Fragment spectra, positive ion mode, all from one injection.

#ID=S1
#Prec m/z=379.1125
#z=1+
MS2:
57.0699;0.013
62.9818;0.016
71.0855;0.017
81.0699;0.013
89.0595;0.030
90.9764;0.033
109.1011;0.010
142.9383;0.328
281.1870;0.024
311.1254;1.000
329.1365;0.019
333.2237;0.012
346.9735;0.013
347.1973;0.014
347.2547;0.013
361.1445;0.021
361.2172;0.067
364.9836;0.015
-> Unassigned. tR 1197 s.

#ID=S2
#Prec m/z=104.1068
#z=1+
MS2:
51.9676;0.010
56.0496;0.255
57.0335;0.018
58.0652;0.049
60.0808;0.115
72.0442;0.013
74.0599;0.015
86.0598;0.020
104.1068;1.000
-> Best structure, with high confidence: Choline, C[N+](C)(C)CCO (C5H14NO, [M]+). Likely class: Organonitrogen compounds. Confidence 0.96. tR 1287 s.
Candidates for C5H14NO [M]+, with the chance of each: Choline, C[N+](C)(C)CCO 0.96 | none of these 0.04
Assigned peaks: m/z 56.0496 C3H6N+ | m/z 57.0335 C3H5O+ | m/z 58.0652 C3H8N+ dimethyliminium | m/z 60.0808 C3H10N+ protonated trimethylamine | m/z 74.0599 C3H8NO+ | m/z 104.1068 C5H14NO+ precursor

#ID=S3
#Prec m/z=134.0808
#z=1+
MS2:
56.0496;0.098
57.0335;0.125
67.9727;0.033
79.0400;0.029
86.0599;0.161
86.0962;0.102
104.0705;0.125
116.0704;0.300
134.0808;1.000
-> No annotation. tR 1360 s.

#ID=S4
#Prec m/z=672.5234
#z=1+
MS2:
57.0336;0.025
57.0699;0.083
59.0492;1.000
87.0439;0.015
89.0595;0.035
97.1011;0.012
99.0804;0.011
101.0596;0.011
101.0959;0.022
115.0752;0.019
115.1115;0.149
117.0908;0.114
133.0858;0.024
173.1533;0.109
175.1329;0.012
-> Ion C34H74NO11+, likely [M+NH4]+ of C34H70O11; structure open. Likely class: Organooxygen compounds. Confidence 0.99. tR 1209 s.
Candidates for C34H70O11 [M+NH4]+, with the chance of each: CCCCOC(C)COC(C)COC(C)COC(C)COC(C)COC(C)COC(C)COC(C)COC(C)COC(C)CO 0.20 | CCCCOCC(C)OCC(C)OCC(C)OCC(C)OCC(C)OCC(C)OCC(C)OCC(C)OCC(C)OCC(C)O (in silico) 0.18 | none of these 0.62
Assigned peaks: m/z 57.0699 C4H9+ | m/z 59.0492 C3H7O+ | m/z 115.1115 C7H15O+ | m/z 117.0908 C6H13O2+ | m/z 173.1533 C10H21O2+

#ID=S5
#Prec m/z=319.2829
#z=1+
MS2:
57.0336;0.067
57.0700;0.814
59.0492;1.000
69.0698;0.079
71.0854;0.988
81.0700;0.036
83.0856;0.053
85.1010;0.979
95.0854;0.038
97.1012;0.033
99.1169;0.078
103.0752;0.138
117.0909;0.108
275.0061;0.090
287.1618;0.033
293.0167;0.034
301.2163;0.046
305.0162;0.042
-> Ion C18H39O4+, likely [M+H]+ of C18H38O4; structure open. Likely class: Organooxygen compounds. Confidence 0.98. tR 1229 s.
Assigned peaks: m/z 57.0336 C3H5O+ | m/z 57.0700 C4H9+ | m/z 59.0492 C3H7O+ | m/z 69.0698 C5H9+ | m/z 71.0854 C5H11+ | m/z 83.0856 C6H11+ | m/z 85.1010 C6H13+ | m/z 99.1169 C7H15+ | m/z 103.0752 C5H11O2+ | m/z 117.0909 C6H13O2+

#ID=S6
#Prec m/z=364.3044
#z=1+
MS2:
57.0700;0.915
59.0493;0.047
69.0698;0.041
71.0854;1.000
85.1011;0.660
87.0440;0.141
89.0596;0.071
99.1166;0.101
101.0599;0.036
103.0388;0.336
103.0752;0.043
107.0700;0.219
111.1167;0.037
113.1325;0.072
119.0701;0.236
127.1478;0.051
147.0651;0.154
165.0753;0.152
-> Ion C19H42NO5+, likely [M+NH4]+ of C19H38O5; structure open. Confidence 0.95. tR 1223 s.
Candidates for C19H38O5 [M+NH4]+, with the chance of each: 2-[2-(2-tridecoxyethoxy)ethoxy]acetic acid, CCCCCCCCCCCCCOCCOCCOCC(=O)O 0.36 | none of these 0.64
Assigned peaks: m/z 57.0700 C4H9+ | m/z 59.0493 C3H7O+ | m/z 69.0698 C5H9+ | m/z 71.0854 C5H11+ | m/z 85.1011 C6H13+ | m/z 87.0440 C4H7O2+ | m/z 99.1166 C7H15+ | m/z 103.0388 C4H7O3+ | m/z 103.0752 C5H11O2+ | m/z 107.0700 C4H11O3+ | m/z 113.1325 C8H17+ | m/z 119.0701 C5H11O3+ | m/z 127.1478 C9H19+ | m/z 147.0651 C6H11O4+ | m/z 165.0753 C6H13O5+

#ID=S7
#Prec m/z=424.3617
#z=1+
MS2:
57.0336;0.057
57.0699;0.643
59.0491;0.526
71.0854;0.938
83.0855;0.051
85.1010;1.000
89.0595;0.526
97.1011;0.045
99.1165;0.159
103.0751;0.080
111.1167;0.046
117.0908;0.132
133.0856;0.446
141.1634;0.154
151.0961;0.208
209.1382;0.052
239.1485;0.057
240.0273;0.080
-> Ion C22H50NO6+, likely [M+NH4]+ of C22H46O6; structure open. Likely class: Organooxygen compounds. Confidence 0.93. tR 1229 s.
Assigned peaks: m/z 57.0336 C3H5O+ | m/z 57.0699 C4H9+ | m/z 59.0491 C3H7O+ | m/z 71.0854 C5H11+ | m/z 83.0855 C6H11+ | m/z 85.1010 C6H13+ | m/z 97.1011 C7H13+ | m/z 99.1165 C7H15+ | m/z 103.0751 C5H11O2+ | m/z 111.1167 C8H15+ | m/z 117.0908 C6H13O2+ | m/z 141.1634 C10H21+ | m/z 151.0961 C6H15O4+ | m/z 209.1382 C9H21O5+ | m/z 239.1485 C10H23O6+

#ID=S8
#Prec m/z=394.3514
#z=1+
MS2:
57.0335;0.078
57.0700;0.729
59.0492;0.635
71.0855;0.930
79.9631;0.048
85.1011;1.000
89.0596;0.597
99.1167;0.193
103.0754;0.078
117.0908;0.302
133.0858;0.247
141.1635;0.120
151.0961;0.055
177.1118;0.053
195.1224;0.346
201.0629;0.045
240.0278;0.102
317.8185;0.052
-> Ion C21H48NO5+, likely [M+NH4]+ of C21H44O5; structure open. Likely class: Organooxygen compounds. Confidence 0.90. tR 1251 s.
Candidates for C21H44O5 [M+NH4]+, with the chance of each: 2-[2-[2-(2-tridecoxyethoxy)ethoxy]ethoxy]ethanol, CCCCCCCCCCCCCOCCOCCOCCOCCO 0.30 | 2-[2-[2-[2-(11-methyldodecoxy)ethoxy]ethoxy]ethoxy]ethanol, CC(C)CCCCCCCCCCOCCOCCOCCOCCO 0.05 | none of these 0.65
Assigned peaks: m/z 57.0335 C3H5O+ | m/z 57.0700 C4H9+ | m/z 59.0492 C3H7O+ | m/z 71.0855 C5H11+ | m/z 85.1011 C6H13+ | m/z 99.1167 C7H15+ | m/z 103.0754 C5H11O2+ | m/z 117.0908 C6H13O2+ | m/z 141.1635 C10H21+ | m/z 151.0961 C6H15O4+ | m/z 195.1224 C8H19O5+

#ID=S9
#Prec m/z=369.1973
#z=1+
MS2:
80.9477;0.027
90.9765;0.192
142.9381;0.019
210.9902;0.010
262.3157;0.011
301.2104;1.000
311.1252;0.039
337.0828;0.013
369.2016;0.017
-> No confident match or formula. tR 1338 s.

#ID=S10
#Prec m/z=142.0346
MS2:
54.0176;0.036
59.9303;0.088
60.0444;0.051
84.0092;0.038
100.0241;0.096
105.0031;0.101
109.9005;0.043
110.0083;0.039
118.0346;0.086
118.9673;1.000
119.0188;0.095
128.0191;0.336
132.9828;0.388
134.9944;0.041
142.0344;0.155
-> Not annotated. tR 1460 s.

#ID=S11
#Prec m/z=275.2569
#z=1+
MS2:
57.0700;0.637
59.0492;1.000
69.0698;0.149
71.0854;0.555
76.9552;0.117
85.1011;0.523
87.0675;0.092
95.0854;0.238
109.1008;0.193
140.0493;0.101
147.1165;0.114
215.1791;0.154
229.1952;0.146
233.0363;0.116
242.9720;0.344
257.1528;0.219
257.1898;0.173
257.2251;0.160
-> Composition C16H35O3+; not identified further. Confidence 0.91. tR 1226 s.
Assigned peaks: m/z 57.0700 C4H9+ | m/z 59.0492 C3H7O+ | m/z 69.0698 C5H9+ | m/z 71.0854 C5H11+ | m/z 85.1011 C6H13+ | m/z 95.0854 C7H11+ | m/z 109.1008 C8H13+

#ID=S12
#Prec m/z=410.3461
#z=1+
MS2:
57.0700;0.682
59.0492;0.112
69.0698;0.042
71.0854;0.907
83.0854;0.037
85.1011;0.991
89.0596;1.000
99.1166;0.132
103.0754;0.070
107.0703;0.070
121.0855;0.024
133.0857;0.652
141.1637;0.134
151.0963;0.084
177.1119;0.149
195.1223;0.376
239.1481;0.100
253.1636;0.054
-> Ion C21H48NO6+, likely [M+NH4]+ of C21H44O6; structure open. Likely class: Organooxygen compounds. Confidence 0.97. tR 1208 s.
Assigned peaks: m/z 57.0700 C4H9+ | m/z 59.0492 C3H7O+ | m/z 69.0698 C5H9+ | m/z 71.0854 C5H11+ | m/z 85.1011 C6H13+ | m/z 99.1166 C7H15+ | m/z 103.0754 C5H11O2+ | m/z 107.0703 C4H11O3+ | m/z 141.1637 C10H21+ | m/z 151.0963 C6H15O4+ | m/z 195.1223 C8H19O5+ | m/z 239.1481 C10H23O6+ | m/z 253.1636 C11H25O6+

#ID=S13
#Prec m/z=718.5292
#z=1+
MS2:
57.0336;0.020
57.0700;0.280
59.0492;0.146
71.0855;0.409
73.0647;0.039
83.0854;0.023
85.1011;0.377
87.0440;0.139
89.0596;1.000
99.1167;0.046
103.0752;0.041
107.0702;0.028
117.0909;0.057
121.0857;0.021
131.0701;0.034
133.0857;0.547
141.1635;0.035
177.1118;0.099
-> Ion C35H76NO13+, likely [M+NH4]+ of C35H72O13; structure open. Likely class: Organooxygen compounds. Confidence 0.98. tR 1206 s.
Candidates for C35H72O13 [M+NH4]+, with the chance of each: CCCCCCCCCCCOCCOCCOCCOCCOCCOCCOCCOCCOCCOCCOCCOCCO 0.48 | none of these 0.52
Assigned peaks: m/z 57.0700 C4H9+ | m/z 59.0492 C3H7O+ | m/z 71.0855 C5H11+ | m/z 85.1011 C6H13+ | m/z 87.0440 C4H7O2+ | m/z 89.0596 C4H9O2+ | m/z 99.1167 C7H15+ | m/z 103.0752 C5H11O2+ | m/z 117.0909 C6H13O2+ | m/z 133.0857 C6H13O3+ | m/z 177.1118 C8H17O4+

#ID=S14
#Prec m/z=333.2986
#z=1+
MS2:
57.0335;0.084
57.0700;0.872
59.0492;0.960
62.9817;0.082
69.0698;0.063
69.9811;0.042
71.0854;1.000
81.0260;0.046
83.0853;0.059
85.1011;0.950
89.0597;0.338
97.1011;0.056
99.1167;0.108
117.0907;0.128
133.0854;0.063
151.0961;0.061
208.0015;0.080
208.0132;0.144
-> Ion C19H41O4+, likely [M+H]+ of C19H40O4; structure open. Confidence 0.97. tR 1248 s.
Assigned peaks: m/z 57.0335 C3H5O+ | m/z 57.0700 C4H9+ | m/z 59.0492 C3H7O+ | m/z 69.0698 C5H9+ | m/z 71.0854 C5H11+ | m/z 83.0853 C6H11+ | m/z 85.1011 C6H13+ | m/z 97.1011 C7H13+ | m/z 99.1167 C7H15+ | m/z 117.0907 C6H13O2+ | m/z 151.0961 C6H15O4+

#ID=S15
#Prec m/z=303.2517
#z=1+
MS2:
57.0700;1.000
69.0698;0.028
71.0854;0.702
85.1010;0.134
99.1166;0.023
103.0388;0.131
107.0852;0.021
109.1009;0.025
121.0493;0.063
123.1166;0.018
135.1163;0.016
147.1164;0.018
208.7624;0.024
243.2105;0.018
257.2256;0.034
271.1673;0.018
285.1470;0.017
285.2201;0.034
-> Ion C17H35O4+, likely [M+H]+ of C17H34O4; structure open. Confidence 0.95. tR 1213 s.
Assigned peaks: m/z 57.0700 C4H9+ | m/z 71.0854 C5H11+ | m/z 85.1010 C6H13+ | m/z 103.0388 C4H7O3+ | m/z 121.0493 C4H9O4+

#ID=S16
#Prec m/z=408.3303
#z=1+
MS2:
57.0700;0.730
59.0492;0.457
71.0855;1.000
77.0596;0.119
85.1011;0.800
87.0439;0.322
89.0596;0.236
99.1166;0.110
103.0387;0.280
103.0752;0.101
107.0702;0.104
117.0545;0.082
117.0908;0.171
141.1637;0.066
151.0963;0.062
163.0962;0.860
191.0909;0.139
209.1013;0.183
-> Ion C21H46NO6+, likely [M+NH4]+ of C21H42O6; structure open. Likely class: Carboxylic acids and derivatives. Confidence 0.95. tR 1232 s.
Candidates for C21H42O6 [M+NH4]+, with the chance of each: 2-[2-[2-(2-tridecoxyethoxy)ethoxy]ethoxy]acetic acid, CCCCCCCCCCCCCOCCOCCOCCOCC(=O)O 0.30 | none of these 0.70
Assigned peaks: m/z 57.0700 C4H9+ | m/z 59.0492 C3H7O+ | m/z 71.0855 C5H11+ | m/z 77.0596 C3H9O2+ | m/z 85.1011 C6H13+ | m/z 87.0439 C4H7O2+ | m/z 99.1166 C7H15+ | m/z 103.0387 C4H7O3+ | m/z 103.0752 C5H11O2+ | m/z 107.0702 C4H11O3+ | m/z 117.0545 C5H9O3+ | m/z 117.0908 C6H13O2+ | m/z 141.1637 C10H21+ | m/z 151.0963 C6H15O4+ | m/z 163.0962 C7H15O4+ | m/z 191.0909 C8H15O5+ | m/z 209.1013 C8H17O6+

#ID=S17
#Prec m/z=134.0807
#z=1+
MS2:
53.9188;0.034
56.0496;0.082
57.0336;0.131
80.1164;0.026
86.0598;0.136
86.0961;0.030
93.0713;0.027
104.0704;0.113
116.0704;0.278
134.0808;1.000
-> Unassigned. tR 1305 s.

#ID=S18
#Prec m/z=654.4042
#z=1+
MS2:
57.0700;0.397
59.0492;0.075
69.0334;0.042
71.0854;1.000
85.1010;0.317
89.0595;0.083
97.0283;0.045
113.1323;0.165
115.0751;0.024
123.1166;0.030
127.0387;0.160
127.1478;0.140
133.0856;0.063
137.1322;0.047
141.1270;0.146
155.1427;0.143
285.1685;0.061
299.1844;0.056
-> Ion C31H60NO13+, likely [M+NH4]+ of C31H56O13; structure open. Likely class: Saccharolipids. Confidence 0.98. tR 1202 s.
Assigned peaks: m/z 57.0700 C4H9+ | m/z 59.0492 C3H7O+ | m/z 69.0334 C4H5O+ | m/z 71.0854 C5H11+ | m/z 85.1010 C6H13+ | m/z 89.0595 C4H9O2+ | m/z 97.0283 C5H5O2+ | m/z 113.1323 C8H17+ | m/z 127.0387 C6H7O3+ | m/z 127.1478 C9H19+ | m/z 133.0856 C6H13O3+ | m/z 137.1322 C10H17+ | m/z 141.1270 C9H17O+ | m/z 155.1427 C10H19O+ | m/z 285.1685 C15H25O5+ | m/z 299.1844 C16H27O5+

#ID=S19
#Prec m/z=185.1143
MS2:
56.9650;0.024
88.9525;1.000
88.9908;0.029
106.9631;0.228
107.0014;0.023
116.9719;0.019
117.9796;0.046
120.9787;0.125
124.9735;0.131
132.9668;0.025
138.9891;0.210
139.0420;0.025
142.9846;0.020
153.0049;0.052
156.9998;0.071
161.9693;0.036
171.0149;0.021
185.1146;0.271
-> No confident match or formula. tR 1474 s.

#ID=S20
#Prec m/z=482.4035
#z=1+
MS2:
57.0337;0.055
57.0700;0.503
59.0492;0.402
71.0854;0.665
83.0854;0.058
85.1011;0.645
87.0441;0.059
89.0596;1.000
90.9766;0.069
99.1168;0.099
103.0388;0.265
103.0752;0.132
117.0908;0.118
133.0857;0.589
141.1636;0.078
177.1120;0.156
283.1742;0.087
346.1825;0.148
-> Ion C25H56NO7+, likely [M+NH4]+ of C25H52O7; structure open. Likely class: Organooxygen compounds. Confidence 0.96. tR 1244 s.
Candidates for C25H52O7 [M+NH4]+, with the chance of each: CCCCCCCCCCOCC(C)OCC(C)OCC(C)OCCOCCOCCO (in silico) 0.21 | CCCCCCCCCCCCCOCCOCCOCCOCCOCCOCCO 0.03 | none of these 0.76
Assigned peaks: m/z 57.0337 C3H5O+ | m/z 57.0700 C4H9+ | m/z 59.0492 C3H7O+ | m/z 71.0854 C5H11+ | m/z 83.0854 C6H11+ | m/z 85.1011 C6H13+ | m/z 87.0441 C4H7O2+ | m/z 99.1168 C7H15+ | m/z 103.0388 C4H7O3+ | m/z 103.0752 C5H11O2+ | m/z 117.0908 C6H13O2+ | m/z 141.1636 C10H21+ | m/z 283.1742 C12H27O7+

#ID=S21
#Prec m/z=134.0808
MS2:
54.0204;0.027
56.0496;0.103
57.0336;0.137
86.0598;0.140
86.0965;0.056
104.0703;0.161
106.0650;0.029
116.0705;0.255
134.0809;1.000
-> No annotation. tR 1403 s.

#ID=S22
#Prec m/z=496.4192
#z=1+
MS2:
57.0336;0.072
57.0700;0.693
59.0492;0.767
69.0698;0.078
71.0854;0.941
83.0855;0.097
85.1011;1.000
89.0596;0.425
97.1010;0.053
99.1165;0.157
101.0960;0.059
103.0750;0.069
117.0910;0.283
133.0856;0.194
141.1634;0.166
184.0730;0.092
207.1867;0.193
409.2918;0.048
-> Ion C26H58NO7+, likely [M+NH4]+ of C26H54O7; structure open. Confidence 0.92. tR 1262 s.
Candidates for C26H54O7 [M+NH4]+, with the chance of each: CCCCCCCCCCOCC(C)OCC(C)OCC(C)OCC(C)OCCOCCO (in silico) 0.21 | none of these 0.79
Assigned peaks: m/z 57.0336 C3H5O+ | m/z 57.0700 C4H9+ | m/z 59.0492 C3H7O+ | m/z 69.0698 C5H9+ | m/z 71.0854 C5H11+ | m/z 83.0855 C6H11+ | m/z 85.1011 C6H13+ | m/z 97.1010 C7H13+ | m/z 99.1165 C7H15+ | m/z 101.0960 C6H13O+ | m/z 103.0750 C5H11O2+ | m/z 117.0910 C6H13O2+ | m/z 141.1634 C10H21+

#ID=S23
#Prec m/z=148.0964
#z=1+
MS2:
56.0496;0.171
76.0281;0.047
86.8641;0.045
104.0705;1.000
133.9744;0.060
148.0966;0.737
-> Composition C6H14NO3+; not identified further. Confidence 0.99. tR 1511 s.
Assigned peaks: m/z 56.0496 C3H6N+ | m/z 104.0705 C4H10NO2+ | m/z 148.0966 C6H14NO3+ precursor

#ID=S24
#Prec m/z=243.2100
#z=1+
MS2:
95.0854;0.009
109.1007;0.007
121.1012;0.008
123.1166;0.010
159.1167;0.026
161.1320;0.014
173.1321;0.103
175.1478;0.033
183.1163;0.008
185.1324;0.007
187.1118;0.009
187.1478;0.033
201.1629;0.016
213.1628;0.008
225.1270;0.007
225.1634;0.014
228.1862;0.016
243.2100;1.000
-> Composition C18H27+; not identified further. Confidence 0.98. tR 1208 s.
Assigned peaks: m/z 95.0854 C7H11+ | m/z 109.1007 C8H13+ | m/z 121.1012 C9H13+ | m/z 123.1166 C9H15+ | m/z 159.1167 C12H15+ | m/z 161.1320 C12H17+ | m/z 173.1321 C13H17+ | m/z 175.1478 C13H19+ | m/z 185.1324 C14H17+ | m/z 187.1478 C14H19+ | m/z 201.1629 C15H21+ | m/z 213.1628 C16H21+ | m/z 228.1862 C17H24+• | m/z 243.2100 C18H27+ precursor

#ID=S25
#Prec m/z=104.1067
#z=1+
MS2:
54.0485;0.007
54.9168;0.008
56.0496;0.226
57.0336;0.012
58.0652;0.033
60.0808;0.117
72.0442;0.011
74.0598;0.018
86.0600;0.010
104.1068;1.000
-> Best structure, with high confidence: Choline, C[N+](C)(C)CCO (C5H14NO, [M]+). Likely class: Organonitrogen compounds. Confidence 0.96. tR 1318 s.
Candidates for C5H14NO [M]+, with the chance of each: Choline, C[N+](C)(C)CCO 0.96 | none of these 0.04
Assigned peaks: m/z 56.0496 C3H6N+ | m/z 57.0336 C3H5O+ | m/z 58.0652 C3H8N+ dimethyliminium | m/z 60.0808 C3H10N+ protonated trimethylamine | m/z 74.0598 C3H8NO+ | m/z 104.1068 C5H14NO+ precursor

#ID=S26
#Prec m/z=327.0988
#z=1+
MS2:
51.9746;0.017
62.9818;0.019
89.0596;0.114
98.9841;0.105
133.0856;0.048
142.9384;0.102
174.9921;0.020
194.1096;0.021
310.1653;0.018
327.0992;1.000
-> Unknown. tR 1414 s.

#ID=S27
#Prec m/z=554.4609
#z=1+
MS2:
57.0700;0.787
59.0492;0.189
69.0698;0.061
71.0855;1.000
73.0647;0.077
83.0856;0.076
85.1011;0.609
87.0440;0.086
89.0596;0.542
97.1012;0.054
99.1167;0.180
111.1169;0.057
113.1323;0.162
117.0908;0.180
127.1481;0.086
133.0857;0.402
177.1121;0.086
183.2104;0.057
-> Ion C29H64NO8+, likely [M+NH4]+ of C29H60O8; structure open. Confidence 0.98. tR 1260 s.
Candidates for C29H60O8 [M+NH4]+, with the chance of each: CCCCCCCCCCCCOCC(C)OCC(C)OCC(C)OCCOCCOCCOCCO 0.24 | CCCCCCCCCCCCCOCC(C)OCC(C)OCCOCCOCCOCCOCCO 0.08 | CCCCCCCCCCCCCCOCC(C)OCCOCCOCCOCCOCCOCCO 0.06 | CCCCCCCCCCCCCCCOCCOCCOCCOCCOCCOCCOCCO 0.06 | CCCCCCCCCCCOCC(C)OCC(C)OCC(C)OCC(C)OCCOCCOCCO (in silico) 0.04 | none of these 0.52
Assigned peaks: m/z 57.0700 C4H9+ | m/z 59.0492 C3H7O+ | m/z 69.0698 C5H9+ | m/z 71.0855 C5H11+ | m/z 73.0647 C4H9O+ | m/z 83.0856 C6H11+ | m/z 85.1011 C6H13+ | m/z 87.0440 C4H7O2+ | m/z 97.1012 C7H13+ | m/z 99.1167 C7H15+ | m/z 111.1169 C8H15+ | m/z 113.1323 C8H17+ | m/z 117.0908 C6H13O2+ | m/z 127.1481 C9H19+ | m/z 183.2104 C13H27+

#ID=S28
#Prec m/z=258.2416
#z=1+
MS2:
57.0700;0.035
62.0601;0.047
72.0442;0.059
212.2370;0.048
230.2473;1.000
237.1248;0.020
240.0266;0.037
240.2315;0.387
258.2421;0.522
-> Ion C15H32NO2+, likely [M+H]+ of C15H31NO2; structure open. Confidence 0.93. tR 1200 s.
Assigned peaks: m/z 62.0601 C2H8NO+ | m/z 72.0442 C3H6NO+ | m/z 212.2370 C14H30N+ | m/z 230.2473 C14H32NO+ | m/z 240.2315 C15H30NO+ | m/z 258.2421 C15H32NO2+ precursor

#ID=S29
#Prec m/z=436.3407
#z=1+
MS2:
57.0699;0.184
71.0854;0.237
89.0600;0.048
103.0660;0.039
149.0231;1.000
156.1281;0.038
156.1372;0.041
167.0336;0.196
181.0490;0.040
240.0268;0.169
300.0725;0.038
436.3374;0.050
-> Ion C26H46NO4+, likely [M+NH4]+ of C26H42O4; structure open. Likely class: Benzene and substituted derivatives. Confidence 0.90. tR 1335 s.
Candidates for C26H42O4 [M+NH4]+, with the chance of each: Dinonyl phthalate, CCCCCCCCCOC(=O)c1ccccc1C(=O)OCCCCCCCCC 0.11 | Octyl decyl phthalate, CCCCCCCCCCOC(=O)c1ccccc1C(=O)OCCCCCCCC 0.05 | 1-O-heptyl 2-O-undecyl benzene-1,2-dicarboxylate, CCCCCCCCCCCOC(=O)c1ccccc1C(=O)OCCCCCCC 0.04 | bis(2-ethylheptyl) benzene-1,2-dicarboxylate, CCCCCC(CC)COC(=O)c1ccccc1C(=O)OCC(CC)CCCCC 0.03 | none of these 0.77
Assigned peaks: m/z 57.0699 C4H9+ | m/z 71.0854 C5H11+ | m/z 149.0231 C8H5O3+ | m/z 156.1372 C9H18NO+ | m/z 167.0336 C8H7O4+ | m/z 436.3374 C26H46NO4+ precursor

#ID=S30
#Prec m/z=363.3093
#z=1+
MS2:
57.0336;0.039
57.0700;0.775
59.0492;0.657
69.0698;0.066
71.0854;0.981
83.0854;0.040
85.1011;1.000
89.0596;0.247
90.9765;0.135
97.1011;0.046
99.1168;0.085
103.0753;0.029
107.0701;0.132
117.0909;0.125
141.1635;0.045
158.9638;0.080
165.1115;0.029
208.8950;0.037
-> Ion C20H43O5+, likely [M+H]+ of C20H42O5; structure open. Likely class: Organooxygen compounds. Confidence 0.98. tR 1230 s.
Candidates for C20H42O5 [M+H]+, with the chance of each: CCCCCCCCCCOCC(C)OCC(C)OCCOCCO (in silico) 0.15 | none of these 0.85
Assigned peaks: m/z 57.0700 C4H9+ | m/z 59.0492 C3H7O+ | m/z 69.0698 C5H9+ | m/z 71.0854 C5H11+ | m/z 85.1011 C6H13+ | m/z 97.1011 C7H13+ | m/z 99.1168 C7H15+ | m/z 107.0701 C4H11O3+ | m/z 117.0909 C6H13O2+ | m/z 141.1635 C10H21+

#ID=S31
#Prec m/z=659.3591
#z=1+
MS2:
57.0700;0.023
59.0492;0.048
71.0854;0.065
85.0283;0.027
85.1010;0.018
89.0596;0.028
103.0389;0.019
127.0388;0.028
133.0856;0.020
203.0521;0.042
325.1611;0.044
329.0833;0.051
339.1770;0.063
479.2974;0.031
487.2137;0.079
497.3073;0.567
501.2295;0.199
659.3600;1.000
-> Ion C31H56NaO13+, likely [M+Na]+ of C31H56O13; structure open. Confidence 0.99. tR 1201 s.
Assigned peaks: m/z 59.0492 C3H7O+ | m/z 71.0854 C5H11+ | m/z 85.0283 C4H5O2+ | m/z 89.0596 C4H9O2+ | m/z 127.0388 C6H7O3+ | m/z 203.0521 C6H12NaO6+ | m/z 325.1611 C15H26NaO6+ | m/z 329.0833 C12H18NaO9+ | m/z 339.1770 C16H28NaO6+ | m/z 479.2974 C25H44NaO7+ | m/z 487.2137 C21H36NaO11+ | m/z 497.3073 C25H46NaO8+ | m/z 501.2295 C22H38NaO11+ | m/z 659.3600 C31H56NaO13+ precursor

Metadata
Mass spectrometer: Q Exactive HF
Study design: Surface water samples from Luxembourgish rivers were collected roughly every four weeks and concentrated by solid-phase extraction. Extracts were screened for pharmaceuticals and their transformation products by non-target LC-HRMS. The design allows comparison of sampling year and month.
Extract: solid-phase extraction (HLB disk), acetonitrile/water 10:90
Material: river surface water
Method: LC-HRMS Q Exactive HF, positive mode
Setting: river, Luxembourg monitoring
Dataset: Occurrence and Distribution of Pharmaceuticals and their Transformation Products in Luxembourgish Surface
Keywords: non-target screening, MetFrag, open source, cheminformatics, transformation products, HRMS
